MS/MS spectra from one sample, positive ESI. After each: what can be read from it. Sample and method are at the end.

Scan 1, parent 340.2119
73.030	0.08 [C3H5O2+]
89.062	0.13
105.035	1.00 [C7H5O+]
133.089	0.11
163.076	0.77 [C10H11O2+]
184.134	0.14 [C10H18NO2+]
321.221	0.09
338.114	0.17
338.200	0.11
340.215	0.09 [precursor]
Assignment: Formula C18H29NO5 ([M+H]+), rings plus double bonds: 5. No structure assigned. Retention time: 214 s.

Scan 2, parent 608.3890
89.061	0.57 [C4H9O2+]
133.087	1.00 [C6H13O3+]
134.090	0.08
177.113	0.40 [C8H17O4+]
221.140	0.09 [C10H21O5+]
267.158	0.46
365.137	0.07
591.363	0.21
592.368	0.07
608.388	0.11 [precursor]
Assignment: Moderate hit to HO-PEG13-OH, OCCOCCOCCOCCOCCOCCOCCOCCOCCOCCOCCOCCOCCO; C26H54O14 as [M+NH4]+. The formula is firmer than the structure. Retention time: 204 s.

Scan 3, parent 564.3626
87.045	0.07 [C4H7O2+]
89.061	0.64 [C4H9O2+ from *CCOCCO]
131.071	0.04 [C6H11O3+]
133.087	1.00 [C6H13O3+ from *CCOCCOCCO]
134.091	0.06
177.113	0.38 [C8H17O4+ from *CCOCCOCCOCCO]
221.140	0.07 [C10H21O5+ from *CCOCCOCCOCCOCCO]
337.106	0.05
547.336	0.19 [C24H51O13+ (NH3 lost)]
548.340	0.05
Assignment: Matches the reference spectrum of dodecaethylene glycol. Formula C24H50O13, ion [M+NH4]+, structure OCCOCCOCCOCCOCCOCCOCCOCCOCCOCCOCCOCCO. Stereochemistry is not determined. Compound class: Organic oxygen compounds / Organooxygen compounds. Retention time: 199 s.

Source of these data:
Organism or sample type: Homo sapiens
Instrument: maXis
Preparation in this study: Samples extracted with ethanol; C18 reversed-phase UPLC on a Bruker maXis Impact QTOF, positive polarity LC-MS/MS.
Material: feces
Method: C18 RP-UPLC maXis Impact positive mode
Clinical group: healthy late preterm infant
